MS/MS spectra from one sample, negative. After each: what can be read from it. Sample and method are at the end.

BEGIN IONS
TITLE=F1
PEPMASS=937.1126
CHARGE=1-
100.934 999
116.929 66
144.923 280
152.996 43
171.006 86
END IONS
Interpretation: No annotation. RT 363 s. Energy setting: 30.

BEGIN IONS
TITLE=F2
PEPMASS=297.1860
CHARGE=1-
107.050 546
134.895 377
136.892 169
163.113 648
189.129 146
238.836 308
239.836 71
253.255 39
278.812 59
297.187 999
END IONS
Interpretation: C20H25O2-; most likely C20H26O2 as [M-H]-. No structure assigned. Likely class: Benzene and substituted derivatives. Confidence 0.96. RT 366 s. Energy setting: 30.
Peak formulas, by exact mass: 107.050: C7H7O- | 163.113: C11H15O- | 189.129: C13H17O- | 297.187: C20H25O2- precursor

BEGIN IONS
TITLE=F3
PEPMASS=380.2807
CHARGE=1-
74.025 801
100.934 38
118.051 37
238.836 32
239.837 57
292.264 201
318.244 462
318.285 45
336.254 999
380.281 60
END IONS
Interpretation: C22H38NO4-; most likely C22H39NO4 as [M-H]-. No structure assigned. Likely class: Carboxylic acids and derivatives. Confidence 0.99. RT 369 s. Energy setting: 30.
Peak formulas, by exact mass: 74.025: C2H4NO2- | 292.264: C19H34NO- | 318.244: C20H32NO2- | 336.254: C20H34NO3- | 380.281: C22H38NO4- precursor

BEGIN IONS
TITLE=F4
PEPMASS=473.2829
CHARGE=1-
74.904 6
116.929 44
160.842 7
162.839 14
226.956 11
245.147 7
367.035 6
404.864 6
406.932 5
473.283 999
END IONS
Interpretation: Not annotated. RT 369 s. Energy setting: 30.

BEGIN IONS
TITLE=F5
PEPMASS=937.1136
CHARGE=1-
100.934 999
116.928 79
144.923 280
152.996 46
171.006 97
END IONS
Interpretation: No confident match or formula. RT 372 s. Energy setting: 30.

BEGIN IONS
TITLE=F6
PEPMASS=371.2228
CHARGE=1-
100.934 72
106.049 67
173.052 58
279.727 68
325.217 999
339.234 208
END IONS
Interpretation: Ion formula C23H31O4-; adduct and structure open. Confidence 1.00. RT 372 s. Energy setting: 30.
Peak formulas, by exact mass: 325.217: C22H29O2-

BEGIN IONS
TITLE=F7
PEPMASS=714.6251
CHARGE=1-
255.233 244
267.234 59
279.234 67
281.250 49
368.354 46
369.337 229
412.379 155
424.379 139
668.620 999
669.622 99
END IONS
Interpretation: Ion formula C42H84NO7-; adduct and structure open. Confidence 1.00. RT 373 s. Energy setting: 30.
Peak formulas, by exact mass: 255.233: C16H31O2- | 368.354: C23H46NO2- | 369.337: C23H45O3- | 412.379: C25H50NO3- | 424.379: C26H50NO3- | 668.620: C41H82NO5-

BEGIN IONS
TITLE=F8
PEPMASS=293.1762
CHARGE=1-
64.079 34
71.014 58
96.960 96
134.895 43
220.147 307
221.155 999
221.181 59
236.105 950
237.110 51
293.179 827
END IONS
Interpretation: Unknown. RT 373 s. Energy setting: 30.

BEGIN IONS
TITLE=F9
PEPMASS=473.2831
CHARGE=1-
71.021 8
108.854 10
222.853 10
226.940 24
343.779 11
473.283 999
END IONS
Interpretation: Unassigned. RT 378 s. Energy setting: 30.

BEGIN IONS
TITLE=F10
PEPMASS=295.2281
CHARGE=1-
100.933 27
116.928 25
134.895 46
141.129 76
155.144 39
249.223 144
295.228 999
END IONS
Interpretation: Ion formula C18H31O3-; adduct and structure open. Likely class: Fatty Acyls. Confidence 1.00. RT 379 s. Energy setting: 30.
Peak formulas, by exact mass: 141.129: C9H17O- | 155.144: C10H19O- | 249.223: C17H29O- | 295.228: C18H31O3- precursor

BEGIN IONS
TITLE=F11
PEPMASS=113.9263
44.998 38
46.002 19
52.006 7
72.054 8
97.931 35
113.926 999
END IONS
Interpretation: No confident match or formula. RT 380 s. Energy setting: 30.

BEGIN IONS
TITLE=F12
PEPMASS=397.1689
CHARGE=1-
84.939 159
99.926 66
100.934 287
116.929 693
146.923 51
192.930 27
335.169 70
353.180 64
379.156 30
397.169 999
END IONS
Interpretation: Unassigned. RT 381 s. Energy setting: 30.

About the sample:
Source: Lacticaseibacillus casei
Acquired on: Thermo Orbitrap Exploris 120
Preparation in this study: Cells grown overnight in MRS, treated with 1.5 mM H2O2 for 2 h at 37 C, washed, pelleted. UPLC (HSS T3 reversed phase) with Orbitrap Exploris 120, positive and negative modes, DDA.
Medium: MRS
Time: 2 hours
Method: negative ion mode, reversed phase
Genotype: evolved strain
Treatment: hydrogen peroxide oxidative stress
Dose: 1.5 mM
Material: bacterial cells
Study: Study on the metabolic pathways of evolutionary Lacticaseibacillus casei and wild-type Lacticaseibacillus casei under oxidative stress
